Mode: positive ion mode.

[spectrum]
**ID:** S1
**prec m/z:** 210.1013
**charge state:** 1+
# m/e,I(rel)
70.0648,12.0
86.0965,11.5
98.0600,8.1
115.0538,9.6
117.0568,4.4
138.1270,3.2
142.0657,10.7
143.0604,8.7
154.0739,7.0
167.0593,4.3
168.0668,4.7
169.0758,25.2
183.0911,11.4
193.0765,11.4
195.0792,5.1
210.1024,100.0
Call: The ion is C13H12N3+. Elutes at 451 s.
Peaks:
115.0538 C9H7+ (loss of C4H5N3)
142.0657 C10H8N+ (loss of C3H4N2)
143.0604 C9H7N2+ (loss of C4H5N)
167.0593 C11H7N2+ (loss of C2H5N)
169.0758 C11H9N2+ (loss of C2H3N)
183.0911 C12H11N2+ (loss of HCN)
193.0765 C13H9N2+ (loss of NH3)
210.1024 C13H12N3+ (precursor)

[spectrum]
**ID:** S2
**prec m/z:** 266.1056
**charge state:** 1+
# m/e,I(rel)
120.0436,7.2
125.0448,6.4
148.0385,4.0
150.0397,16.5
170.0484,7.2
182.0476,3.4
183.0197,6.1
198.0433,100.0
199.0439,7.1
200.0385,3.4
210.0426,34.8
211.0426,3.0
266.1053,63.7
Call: Likely formula C11H15N5OS ([M+H]+, ion C11H16N5OS+). Likely class: Imidazopyrimidines. Elutes at 469 s.
Chance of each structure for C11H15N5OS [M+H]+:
CSc1nc(NCC=C(C)C)c2[nH]c(=O)[nH]c2n1 (in silico) (14%)
something else (86%)
Peaks:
120.0436 C7H6NO+
125.0448 C4H5N4O+
150.0397 C5H4N5O+
170.0484 C5H8N5S+ (loss of C6H8O)
198.0433 C6H8N5OS+ (loss of C5H8)
210.0426 C7H8N5OS+ (loss of C4H8)
266.1053 C11H16N5OS+ (precursor)

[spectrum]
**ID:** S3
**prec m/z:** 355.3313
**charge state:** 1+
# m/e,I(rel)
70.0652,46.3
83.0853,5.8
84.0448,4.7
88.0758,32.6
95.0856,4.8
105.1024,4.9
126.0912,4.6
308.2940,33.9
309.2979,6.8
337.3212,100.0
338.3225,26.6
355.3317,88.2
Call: Likely formula C21H42N2O2 ([M+H]+, ion C21H43N2O2+). Elutes at 670 s.
Peaks:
70.0652 C4H8N+
83.0853 C6H11+
84.0448 C4H6NO+
88.0758 C4H10NO+
95.0856 C7H11+
105.1024 C4H13N2O+
126.0912 C7H12NO+
308.2940 C20H38NO+ (loss of CH5NO)
337.3212 C21H41N2O+ (loss of H2O)
355.3317 C21H43N2O2+ (precursor)

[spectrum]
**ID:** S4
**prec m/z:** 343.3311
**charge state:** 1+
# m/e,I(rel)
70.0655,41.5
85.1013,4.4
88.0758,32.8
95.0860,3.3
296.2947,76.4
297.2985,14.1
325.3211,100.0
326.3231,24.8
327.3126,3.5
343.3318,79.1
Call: Likely formula C20H42N2O2 ([M+H]+, ion C20H43N2O2+). Elutes at 680 s.
Peaks:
70.0655 C4H8N+
85.1013 C6H13+
88.0758 C4H10NO+
296.2947 C19H38NO+ (loss of CH5NO)
325.3211 C20H41N2O+ (loss of H2O)
343.3318 C20H43N2O2+ (precursor)

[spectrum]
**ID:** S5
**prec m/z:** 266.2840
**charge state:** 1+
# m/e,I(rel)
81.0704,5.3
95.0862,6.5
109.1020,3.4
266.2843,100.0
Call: The ion is C18H36N+. Elutes at 708 s.
Peaks:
81.0704 C6H9+
95.0862 C7H11+
109.1020 C8H13+
266.2843 C18H36N+ (precursor)

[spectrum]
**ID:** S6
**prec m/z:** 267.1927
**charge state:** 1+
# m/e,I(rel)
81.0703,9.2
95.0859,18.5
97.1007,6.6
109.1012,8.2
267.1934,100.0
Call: The ion is C16H27O3+. Elutes at 709 s.
Peaks:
81.0703 C6H9+
95.0859 C7H11+
97.1007 C7H13+
109.1012 C8H13+
267.1934 C16H27O3+ (precursor)

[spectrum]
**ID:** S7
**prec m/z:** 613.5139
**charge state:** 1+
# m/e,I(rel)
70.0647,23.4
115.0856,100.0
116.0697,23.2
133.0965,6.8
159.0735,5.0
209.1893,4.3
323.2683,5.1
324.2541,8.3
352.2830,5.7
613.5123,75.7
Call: Likely formula C35H68N2O6 ([M+H]+, ion C35H69N2O6+). Likely class: Carboxylic acids and derivatives. Elutes at 1057 s.
Chance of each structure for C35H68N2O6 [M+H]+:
CCCCCCCCCCCCCC(O)CC(=O)OC(CCCCCCCCCCC)CC(=O)NC(CCCN)C(=O)O (in silico) (13%)
CC(C)CCCCCCCCCCC(O)CC(=O)OC(CCCCCCCCC(C)C)CC(=O)NC(CCCN)C(=O)O (in silico) (7%)
something else (80%)
Peaks:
70.0647 C4H8N+
115.0856 C5H11N2O+
116.0697 C5H10NO2+
133.0965 C5H13N2O2+
209.1893 C14H25O+
323.2683 C19H35N2O2+
324.2541 C19H34NO3+
352.2830 C21H38NO3+
613.5123 C35H69N2O6+ (precursor)

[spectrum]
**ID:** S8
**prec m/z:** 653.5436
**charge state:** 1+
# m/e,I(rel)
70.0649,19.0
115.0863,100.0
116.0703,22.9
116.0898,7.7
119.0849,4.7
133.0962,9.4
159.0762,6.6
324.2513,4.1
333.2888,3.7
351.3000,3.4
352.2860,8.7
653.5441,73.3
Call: Likely formula C38H72N2O6 ([M+H]+, ion C38H73N2O6+). Likely class: Carboxylic acids and derivatives. Elutes at 1162 s.
Chance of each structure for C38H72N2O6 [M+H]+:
CCCCCCCCCCCC(CC(=O)NC(CCCN)C(=O)O)OC(=O)CC(O)CCCCCCCC1CC1CCCCCC (in silico) (10%)
CCCCCCCCCCCC(CC(=O)NC(CCCN)C(=O)O)OC(=O)C(O)CCCCCCCCC1CC1CCCCCC (in silico) (5%)
something else (85%)
Peaks:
70.0649 C4H8N+
115.0863 C5H11N2O+
116.0703 C5H10NO2+
119.0849 C9H11+
133.0962 C5H13N2O2+
159.0762 C6H11N2O3+
324.2513 C19H34NO3+
352.2860 C21H38NO3+
653.5441 C38H73N2O6+ (precursor)

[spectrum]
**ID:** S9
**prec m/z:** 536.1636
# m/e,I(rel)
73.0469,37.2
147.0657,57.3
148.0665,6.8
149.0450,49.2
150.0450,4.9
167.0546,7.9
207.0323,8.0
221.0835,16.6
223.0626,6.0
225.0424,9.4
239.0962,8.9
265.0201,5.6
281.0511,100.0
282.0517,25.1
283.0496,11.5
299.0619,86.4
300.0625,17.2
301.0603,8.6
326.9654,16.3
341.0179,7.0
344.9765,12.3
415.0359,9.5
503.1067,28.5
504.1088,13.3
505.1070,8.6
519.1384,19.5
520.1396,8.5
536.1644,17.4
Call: No annotation. Elutes at 1245 s.

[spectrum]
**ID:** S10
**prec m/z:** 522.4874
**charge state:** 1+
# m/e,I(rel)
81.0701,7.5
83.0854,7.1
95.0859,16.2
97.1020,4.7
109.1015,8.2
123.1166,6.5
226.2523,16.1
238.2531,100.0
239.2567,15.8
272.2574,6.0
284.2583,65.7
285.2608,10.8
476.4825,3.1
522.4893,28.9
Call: Level 4: C33H63NO3 | [M+H]+. Elutes at 1267 s.
Peaks:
81.0701 C6H9+
83.0854 C6H11+
95.0859 C7H11+
97.1020 C7H13+
109.1015 C8H13+
123.1166 C9H15+
226.2523 C15H32N+
238.2531 C16H32N+
272.2574 C16H34NO2+
284.2583 C17H34NO2+
522.4893 C33H64NO3+ (precursor)

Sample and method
Organism or sample type: Burkholderia
Mass spectrometer: impact
Time: 48 h
Extract: ethyl acetate
Strain: Burkholderia thailandensis E264
Medium: LB
Project: Burkholderia trimethoprim LB
